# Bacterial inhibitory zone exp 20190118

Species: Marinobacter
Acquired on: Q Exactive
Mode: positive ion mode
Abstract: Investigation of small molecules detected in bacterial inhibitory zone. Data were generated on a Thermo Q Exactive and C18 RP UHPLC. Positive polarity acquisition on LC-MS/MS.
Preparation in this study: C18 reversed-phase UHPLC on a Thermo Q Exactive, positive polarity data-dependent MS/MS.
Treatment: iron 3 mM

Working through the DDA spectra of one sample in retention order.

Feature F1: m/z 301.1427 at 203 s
83.0493 (6, C5H7O+), 105.0336 (15, C7H5O+ (C11H16O3 lost)), 107.0857 (8, C8H11+ (C10H10O4 lost)), 109.0649 (7, C7H9O+ (C11H12O3 lost)), 111.0441 (16, C6H7O2+ (C12H14O2 lost)), 135.0805 (19, C9H11O+ (C9H10O3 lost)), 153.0911 (11, C9H13O2+ (C9H8O2 lost)), 163.0755 (16, C10H11O2+ (C8H10O2 lost)), 181.0860 (100, C10H13O3+ (C8H8O lost)), 301.1432 (19, precursor)
Assignment: Tentative composition C18H21O4+. Estimated probability 0.72.

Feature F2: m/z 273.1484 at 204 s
93.0700 (7, C7H9+ (C10H12O3 lost)), 105.0336 (10, C7H5O+ (C10H16O2 lost)), 111.0805 (100, C7H11O+ (C10H10O2 lost)), 133.0650 (7, C9H9O+ (C8H12O2 lost)), 147.0806 (17, C10H11O+ (C7H10O2 lost)), 153.0911 (81, C9H13O2+ (C8H8O lost)), 175.0754 (7, C11H11O2+ (C6H10O lost)), 231.1381 (9, C15H19O2+ (C2H2O lost)), 255.1387 (10, C17H19O2+ (H2O lost)), 273.1458 (9, precursor)
Assignment: Ion formula C17H21O3+; adduct and structure open. Class: Organooxygen compounds. Estimated probability 1.00.

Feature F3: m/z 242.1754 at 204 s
97.0650 (11, C6H9O+ (C7H15NO2 lost)), 107.0856 (15, C8H11+ (C5H13NO3 lost)), 131.0856 (17, C10H11+ (C3H13NO3 lost)), 146.0600 (14), 167.1068 (32, C10H15O2+ (C3H9NO lost)), 206.1541 (42, C13H20NO+ (2 H2O lost)), 207.1380 (20, C13H19O2+ (H2O + NH3 lost)), 224.1649 (100, C13H22NO2+ (H2O lost)), 224.1992 (20), 242.1730 (14, precursor)
Assignment: Ion formula C13H24NO3+; adduct and structure open. Estimated probability 0.99.

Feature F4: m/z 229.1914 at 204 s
96.0808 (10, C6H10N+ (C6H15NO2 lost)), 109.1013 (8, C8H13+ (C4H12N2O2 lost)), 112.0996 (34), 116.1071 (100, C6H14NO+ (C6H11NO lost)), 123.1169 (7, C9H15+ (C3H10N2O2 lost)), 153.1387 (17, C9H17N2+ (C3H8O2 lost)), 154.1227 (13, C9H16NO+ (C3H9NO lost)), 155.1180 (44, C8H15N2O+ (C4H10O lost)), 170.1414 (21), 229.1913 (58, precursor)
Assignment: Ion formula C12H25N2O2+; adduct and structure open. Estimated probability 0.95.

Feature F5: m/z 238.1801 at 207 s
83.0857 (20, C6H11+ (C8H13NO2 lost)), 100.1121 (15, C6H14N+ (C8H10O2 lost)), 110.0966 (12, C7H12N+ (C7H12O2 lost)), 111.0804 (11, C7H11O+ (C7H13NO lost)), 126.0553 (8, C6H8NO2+ (C8H16 lost)), 138.0914 (24, C8H12NO+ (C6H12O lost)), 139.0752 (13, C8H11O2+ (C6H13N lost)), 156.1021 (100, C8H14NO2+ (C6H10 lost)), 210.1858 (6, C13H24NO+ (CO lost)), 238.1796 (67, precursor)
Assignment: Ion formula C14H24NO2+; adduct and structure open. Estimated probability 0.99.

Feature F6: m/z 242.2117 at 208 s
83.0857 (19, C6H11+ (C8H17NO2 lost)), 97.1013 (16, C7H13+ (C7H15NO2 lost)), 100.1121 (100, C6H14N+ (C8H14O2 lost)), 107.0856 (5, C8H11+ (C6H17NO2 lost)), 125.0962 (17, C8H13O+ (C6H15NO lost)), 142.1227 (14, C8H16NO+ (C6H12O lost)), 196.1698 (7, C12H22NO+ (C2H6O lost)), 224.1682 (4), 224.2010 (36, C14H26NO+ (H2O lost)), 242.2117 (93, precursor)
Assignment: C14H28NO2+; most likely C14H27NO2 as [M+H]+. No structure assigned. Estimated probability 0.93.
Ranked candidates for C14H27NO2 [M+H]+: O=C(CCCCCCCO)NC1CCCCC1 (in silico) (15%); none of these (85%)

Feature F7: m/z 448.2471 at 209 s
100.1122 (48, C6H14N+), 107.0492 (55, C7H7O+), 179.0857 (10, C14H11+), 197.0961 (38, C14H13O+), 206.1546 (18, C13H20NO+), 225.0913 (100, C15H13O2+), 324.1960 (78, C21H26NO2+ (C7H8O2 lost)), 342.2075 (16, C21H28NO3+ (C7H6O lost)), 430.2382 (62, C28H32NO3+ (H2O lost)), 448.2468 (32, precursor)
Assignment: Tentative composition C28H34NO4+. Estimated probability 0.56.

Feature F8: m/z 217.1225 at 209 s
91.0543 (42, C7H7+ (C7H10O2 lost)), 97.0648 (87, C6H9O+ (C8H8O lost)), 105.0336 (100, C7H5O+ (C7H12O lost)), 117.0698 (48, C9H9+ (C5H8O2 lost)), 129.0700 (70, C10H9+ (C4H8O2 lost)), 131.0857 (32, C10H11+ (C4H6O2 lost)), 157.1016 (40, C12H13+ (C2H4O2 lost)), 171.1170 (40, C13H15+ (CH2O2 lost)), 173.0962 (43, C12H13O+ (C2H4O lost)), 181.1011 (47, C14H13+ (2 H2O lost))
Assignment: Ion formula C14H17O2+; adduct and structure open. Estimated probability 1.00.

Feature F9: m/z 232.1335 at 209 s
83.0857 (6, C6H11+ (C8H7NO2 lost)), 132.0444 (17, C8H6NO+ (C6H12O lost)), 133.0284 (100, C8H5O2+ (C6H13N lost)), 150.0550 (43, C8H8NO2+ (C6H10 lost)), 232.1333 (88, precursor)
Assignment: C14H18NO2+; most likely C14H17NO2 as [M+H]+. No structure assigned. Estimated probability 0.99.
Ranked candidates for C14H17NO2 [M+H]+: 3-(cyclohexylamino)-3H-2-benzofuran-1-one, O=C1OC(NC2CCCCC2)c2ccccc21 (31%); 2-cyclohexyl-3-hydroxy-3H-isoindol-1-one, O=C1c2ccccc2C(O)N1C1CCCCC1 (3%); none of these (66%)

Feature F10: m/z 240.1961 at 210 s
83.0858 (6, C6H11+ (C8H15NO2 lost)), 95.0856 (55, C7H11+ (C7H15NO2 lost)), 100.1121 (100, C6H14N+ (C8H12O2 lost)), 123.0806 (6), 141.0911 (7, C8H13O2+ (C6H13N lost)), 159.1017 (6), 222.2217 (4), 240.1960 (73, precursor)
Assignment: Tentative composition C14H26NO2+. Estimated probability 0.88.

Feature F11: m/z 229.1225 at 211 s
91.0543 (32, C7H7+ (C8H10O2 lost)), 105.0336 (28, C7H5O+ (C8H12O lost)), 141.0700 (17, C11H9+ (C4H8O2 lost)), 147.1169 (25, C11H15+ (C4H2O2 lost)), 165.1278 (10), 169.1013 (100, C13H13+ (C2H4O2 lost)), 183.1165 (14, C14H15+ (CH2O2 lost)), 211.0755 (12), 211.1121 (29, C15H15O+ (H2O lost)), 229.1227 (33, precursor)
Assignment: Ion formula C15H17O2+; adduct and structure open. Estimated probability 1.00.

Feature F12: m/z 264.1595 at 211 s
91.0542 (13, C7H7+ (C8H15NO3 lost)), 101.0599 (12, C5H9O2+ (C10H13NO lost)), 105.0335 (21, C7H5O+ (C8H17NO2 lost)), 169.1011 (53, C13H13+ (C2H9NO3 lost)), 211.1115 (39, C15H15O+ (2 H2O + NH3 lost)), 218.1051 (33), 229.1227 (100, C15H17O2+ (H2O + NH3 lost)), 246.0978 (38), 246.1499 (14, C15H20NO2+ (H2O lost)), 264.1581 (20, precursor)
Assignment: Ion formula C15H22NO3+; adduct and structure open. Estimated probability 1.00.

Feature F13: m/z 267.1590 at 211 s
81.0701 (19, C6H9+ (C9H14O4 lost)), 85.0650 (35, C5H9O+ (C10H14O3 lost)), 95.0856 (21, C7H11+ (C8H12O4 lost)), 109.0649 (69, C7H9O+ (C8H14O3 lost)), 119.0857 (25, C9H11+ (C6H12O4 lost)), 121.1010 (33, C9H13+ (C6H10O4 lost)), 123.0805 (100), 163.1116 (27, C11H15O+ (C4H8O3 lost)), 169.0860 (95, C9H13O3+ (C6H10O lost)), 267.1593 (29, precursor)
Assignment: Ion formula C15H23O4+; adduct and structure open. Estimated probability 1.00.

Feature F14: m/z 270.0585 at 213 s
91.0543 (63, C7H7+ (C8H5NO2S lost)), 119.0493 (100, C8H7O+ (C7H5NOS lost)), 120.0572 (16, C8H8O+•), 137.0598 (51), 214.0686 (9, C13H12NS+ (C2O2 lost)), 224.0531 (17, C14H10NS+ (CH2O2 lost)), 235.1342 (6), 242.0638 (15, C14H12NOS+ (CO lost)), 252.0480 (21, C15H10NOS+ (H2O lost)), 270.0586 (48, precursor)
Assignment: C15H12NO2S+; most likely C15H11NO2S as [M+H]+. No structure assigned. Estimated probability 0.97.
Ranked candidates for C15H11NO2S [M+H]+: O=C(COc1nc2ccccc2s1)c1ccccc1 (in silico) (9%); 3-phenacyl-1,3-benzothiazol-2-one, O=C(Cn1c(=O)sc2ccccc21)c1ccccc1 (5%); none of these (86%)

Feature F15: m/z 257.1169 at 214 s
105.0335 (7, C7H5O+ (C9H12O2 lost)), 107.0491 (6, C7H7O+ (C9H10O2 lost)), 131.0490 (5, C9H7O+ (C7H10O2 lost)), 135.0442 (10, C8H7O2+ (C8H10O lost)), 151.0322 (5), 197.0963 (4, C14H13O+ (C2H4O2 lost)), 201.1599 (11), 224.0832 (32, C15H12O2+•), 239.1068 (100, C16H15O2+ (H2O lost)), 257.1159 (17, precursor)
Assignment: Tentative composition C16H17O3+. Estimated probability 0.84.

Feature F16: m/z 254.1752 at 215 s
95.0856 (24, C7H11+ (C7H13NO3 lost)), 109.1014 (18, C8H13+ (C6H11NO3 lost)), 159.1172 (20, C12H15+ (C2H9NO3 lost)), 191.1066 (19, C12H15O2+ (C2H9NO lost)), 195.1379 (35, C12H19O2+ (C2H5NO lost)), 201.1275 (66, C14H17O+ (2 H2O + NH3 lost)), 219.1383 (100, C14H19O2+ (H2O + NH3 lost)), 236.1648 (36, C14H22NO2+ (H2O lost)), 237.1486 (42, C14H21O3+ (NH3 lost)), 254.1757 (37, precursor)
Assignment: Ion formula C14H24NO3+; adduct and structure open. Estimated probability 1.00.

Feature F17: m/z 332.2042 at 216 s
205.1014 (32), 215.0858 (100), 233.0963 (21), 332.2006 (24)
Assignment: Not annotated.

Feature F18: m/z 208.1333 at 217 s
80.0498 (17, C5H6N+ (C7H12O2 lost)), 84.9599 (20), 108.0444 (8, C6H6NO+ (C6H12O lost)), 126.0549 (5, C6H8NO2+ (C6H10 lost)), 143.9970 (9), 149.0595 (6, C9H9O2+ (C3H9N lost)), 150.1277 (51, C10H16N+ (C2H2O2 lost)), 162.1277 (32, C11H16N+ (CH2O2 lost)), 190.1227 (46, C12H16NO+ (H2O lost)), 208.1335 (100, precursor)
Assignment: Ion formula C12H18NO2+; adduct and structure open. Estimated probability 0.97.

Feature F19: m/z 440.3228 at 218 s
97.0650 (25, C6H9O+), 115.0754 (100, C6H11O2+), 117.0911 (89, C6H13O2+), 123.0799 (5), 173.1169 (10, C9H17O3+), 175.1328 (21, C9H19O3+), 196.0966 (6, C10H14NO3+), 231.1587 (16, C12H23O4+), 233.1740 (14, C12H25O4+)
Assignment: C21H46NO8+; most likely C21H42O8 as [M+NH4]+. No structure assigned. Class: Organooxygen compounds. Estimated probability 0.97.
Ranked candidates for C21H42O8 [M+NH4]+: CC(O)COC(C)COC(C)COC(C)COC(C)COC(C)COCC1CO1 (in silico) (13%); none of these (87%)

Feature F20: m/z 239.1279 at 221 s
105.0336 (100, C7H5O+ (C6H14O3 lost)), 121.1013 (4, C9H13+ (C4H6O4 lost)), 123.0805 (13), 163.0755 (86, C10H11O2+ (C3H8O2 lost)), 181.0838 (8), 239.1256 (4, precursor)
Assignment: C13H19O4+; most likely C13H18O4 as [M+H]+. No structure assigned. Class: Benzene and substituted derivatives. Estimated probability 0.97.

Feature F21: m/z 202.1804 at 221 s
84.0809 (2, C5H10N+ tetrahydropyridinium (piperidine type)), 85.0650 (2, C5H9O+ (C6H15NO lost)), 102.0914 (36, C5H12NO+ (C6H12O lost)), 123.1167 (3, C9H15+ (C2H9NO2 lost)), 128.9507 (2), 167.1069 (2), 184.1696 (2), 184.2058 (2), 202.1802 (100, precursor)
Assignment: Neutral formula C11H23NO2 ([M+H]+); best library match 4-Hydroxy-1-(2-hydroxyethyl)-2,2,6,6-tetramethylpiperidine, SMILES CC1(C)CC(O)CC(C)(C)N1CCO.

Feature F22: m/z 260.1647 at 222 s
83.0856 (6, C6H11+ (C10H11NO2 lost)), 84.0445 (54, C4H6NO+ (C12H16O lost)), 107.0492 (20, C7H7O+ (C9H15NO lost)), 154.1227 (19, C9H16NO+ (C7H6O lost)), 166.1228 (100, C10H16NO+ (C6H6O lost)), 225.0915 (10), 260.1650 (84, precursor)
Assignment: Ion formula C16H22NO2+; adduct and structure open. Estimated probability 1.00.

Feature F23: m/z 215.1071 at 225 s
95.0492 (18, C6H7O+ (C8H8O lost)), 105.0335 (26, C7H5O+ (C7H10O lost)), 109.0648 (46, C7H9O+ (C7H6O lost)), 123.0805 (15), 137.0597 (42, C8H9O2+ (C6H6 lost)), 141.0698 (15, C11H9+ (C3H6O2 lost)), 155.0856 (28, C12H11+ (C2H4O2 lost)), 169.1012 (15, C13H13+ (CH2O2 lost)), 197.0961 (64, C14H13O+ (H2O lost)), 215.1064 (100, precursor)
Assignment: Ion formula C14H15O2+; adduct and structure open. Estimated probability 0.92.

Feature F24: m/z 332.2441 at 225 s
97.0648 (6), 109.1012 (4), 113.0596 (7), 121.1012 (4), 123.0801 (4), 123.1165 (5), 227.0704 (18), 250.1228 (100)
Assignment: No annotation.

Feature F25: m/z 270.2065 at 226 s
83.0857 (7, C6H11+ (C9H17NO3 lost)), 100.1121 (13, C6H14N+ (C9H14O3 lost)), 107.0855 (5, C8H11+ (C7H17NO3 lost)), 124.1121 (14, C8H14N+ (C7H14O3 lost)), 152.1070 (28, C9H14NO+ (C6H14O2 lost)), 170.1176 (100, C9H16NO2+ (C6H12O lost)), 252.1959 (41, C15H26NO2+ (H2O lost)), 270.2061 (12, precursor)
Assignment: C15H28NO3+; most likely C15H27NO3 as [M+H]+. No structure assigned. Estimated probability 0.98.

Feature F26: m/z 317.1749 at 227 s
117.0700 (42, C9H9+), 129.0698 (54, C10H9+ (C9H16O4 lost)), 141.0696 (43, C11H9+ (C8H16O4 lost)), 155.0854 (41, C12H11+ (C7H14O4 lost)), 169.1011 (54, C13H13+ (C6H12O4 lost)), 179.0856 (53), 181.1011 (59, C14H13+ (C5H12O4 lost)), 197.0960 (100, C14H13O+ (C5H12O3 lost)), 223.1118 (57, C16H15O+ (C3H10O3 lost)), 241.1225 (52, C16H17O2+ (C3H8O2 lost))
Assignment: Ion formula C19H25O4+; adduct and structure open. Estimated probability 1.00.

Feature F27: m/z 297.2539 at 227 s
100.1122 (23, C6H14N+ (C11H19NO2 lost)), 107.0855 (7, C8H11+ (C9H22N2O2 lost)), 123.0805 (7), 153.0912 (8, C9H13O2+ (C8H20N2 lost)), 170.1176 (27, C9H16NO2+ (C8H17N lost)), 170.1537 (9, C10H20NO+ (C7H13NO lost)), 197.1651 (20, C11H21N2O+ (C6H12O lost)), 198.1491 (47, C11H20NO2+ (C6H13N lost)), 252.1961 (8, C15H26NO2+ (C2H7N lost)), 297.2537 (100, precursor)
Assignment: Ion formula C17H33N2O2+; adduct and structure open. Another ion of the same compound would help confirm this. Estimated probability 0.92.

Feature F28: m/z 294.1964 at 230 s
94.0652 (6, C6H8N+), 100.1122 (5, C6H14N+ (C13H10N2 lost)), 119.0604 (15, C7H7N2+ (C12H17N lost)), 176.0163 (5), 195.0915 (7, C13H11N2+ (C6H13N lost)), 212.1183 (21, C13H14N3+ (C6H10 lost)), 226.8935 (5), 270.8391 (4), 276.1056 (6), 294.1967 (100, precursor)
Assignment: C19H24N3+; most likely C19H23N3 as [M+H]+. No structure assigned. Estimated probability 0.98.

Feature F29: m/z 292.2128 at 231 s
81.0701 (82, C6H9+), 85.0650 (48, C5H9O+), 95.0856 (83, C7H11+ (C7H19NO5 lost)), 99.0805 (51, C6H11O+ (C8H19NO4 lost)), 109.1013 (9, C8H13+ (C6H17NO5 lost)), 137.1325 (26, C10H17+ (C4H13NO5 lost)), 155.1431 (100, C10H19O+ (C4H11NO4 lost)), 210.1277 (10), 215.1644 (39, C12H23O3+ (C2H7NO2 lost)), 231.1018 (11)
Assignment: C14H30NO5+; most likely C14H26O5 as [M+NH4]+. No structure assigned. Estimated probability 0.90.

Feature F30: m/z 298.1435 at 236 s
91.0543 (6, C7H7+), 100.1122 (15), 115.0544 (6, C9H7+ (C9H13NO3 lost)), 117.0699 (37, C9H9+ (C9H11NO3 lost)), 133.0284 (22, C8H5O2+ (C10H15NO lost)), 135.0441 (15, C8H7O2+ (C10H13NO lost)), 217.1012 (8, C17H13+ (CH7NO3 lost)), 227.0855 (4, C18H11+ (H9NO3 lost)), 245.0963 (100, C18H13O+ (2 H2O + NH3 lost)), 263.1069 (69, C18H15O2+ (H2O + NH3 lost))
Assignment: Ion formula C18H20NO3+; adduct and structure open. Estimated probability 0.93.

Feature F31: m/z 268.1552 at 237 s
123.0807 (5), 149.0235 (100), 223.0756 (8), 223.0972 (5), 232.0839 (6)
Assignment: Unassigned.

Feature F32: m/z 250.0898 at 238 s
204.0842 (29, C12H14NS+ (CH2O2 lost)), 232.0792 (100, C13H14NOS+ (H2O lost)), 250.0898 (61, precursor)
Assignment: C13H16NO2S+; most likely C13H15NO2S as [M+H]+. No structure assigned. Class: Benzothiazoles. Estimated probability 0.99.
Ranked candidates for C13H15NO2S [M+H]+: 6-(1,3-benzothiazol-2-yl)hexanoic acid, O=C(O)CCCCCc1nc2ccccc2s1 (in silico) (19%); none of these (81%)

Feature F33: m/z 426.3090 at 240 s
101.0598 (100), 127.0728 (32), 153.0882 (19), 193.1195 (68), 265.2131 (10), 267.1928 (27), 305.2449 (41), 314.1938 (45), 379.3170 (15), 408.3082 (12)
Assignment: Unknown.

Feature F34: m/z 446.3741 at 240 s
368.3332 (2, C26H42N+ (CH6N2O2 lost)), 384.3237 (2), 411.3374 (23, C27H43N2O+ (H2O + NH3 lost)), 412.3213 (6), 429.3478 (39, C27H45N2O2+ (NH3 lost)), 446.3744 (100, precursor)
Assignment: Ion formula C27H48N3O2+; adduct and structure open. Estimated probability 0.99.

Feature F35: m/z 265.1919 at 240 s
83.0856 (20, C6H11+ (C9H14N2O2 lost)), 101.0346 (78, C3H5N2O2+ (C12H20 lost)), 131.0489 (6, C9H7O+ (C6H18N2O lost)), 133.0649 (9, C9H9O+ (C6H16N2O lost)), 149.0597 (11, C9H9O2+ (C6H16N2 lost)), 183.1129 (70, C9H15N2O2+ (C6H10 lost)), 219.1167 (6), 237.0921 (6), 247.1125 (10), 265.1916 (100, precursor)
Assignment: Ion formula C15H25N2O2+; adduct and structure open. Estimated probability 0.97.

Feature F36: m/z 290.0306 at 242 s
95.0856 (6), 107.0493 (6, C7H7O+ (C7H5NOS2 lost)), 135.1168 (5), 153.1275 (9), 165.9782 (4, C7H4NS2+ (C7H8O2 lost)), 184.1333 (13), 244.0252 (5, C13H10NS2+ (CH2O2 lost)), 272.0201 (100, C14H10NOS2+ (H2O lost)), 290.0305 (23, precursor)
Assignment: C14H12NO2S2+; most likely C14H11NO2S2 as [M+H]+. No structure assigned. Class: Benzothiazoles. Estimated probability 0.94.

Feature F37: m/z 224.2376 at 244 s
81.0701 (12, C6H9+ (C9H21N lost)), 83.0857 (2, C6H11+ (C9H19N lost)), 95.0856 (50, C7H11+ (C8H19N lost)), 97.1012 (3, C7H13+ (C8H17N lost)), 109.1013 (25, C8H13+ (C7H17N lost)), 151.1484 (2, C11H19+ (C4H11N lost)), 224.2375 (100, precursor)
Assignment: Ion formula C15H30N+; adduct and structure open. Estimated probability 1.00.

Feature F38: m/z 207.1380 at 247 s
79.0545 (100, C6H7+ (C7H12O2 lost)), 81.0701 (25, C6H9+ (C7H10O2 lost)), 91.0543 (34, C7H7+ (C6H12O2 lost)), 93.0700 (27, C7H9+ (C6H10O2 lost)), 95.0856 (32, C7H11+ (C6H8O2 lost)), 97.0648 (17, C6H9O+ (C7H10O lost)), 105.0700 (34, C8H9+ (C5H10O2 lost)), 119.0856 (46, C9H11+ (C4H8O2 lost)), 129.0699 (16, C10H9+ (C3H10O2 lost)), 131.0856 (59, C10H11+ (C3H8O2 lost))
Assignment: Ion formula C13H19O2+; adduct and structure open. Estimated probability 1.00.
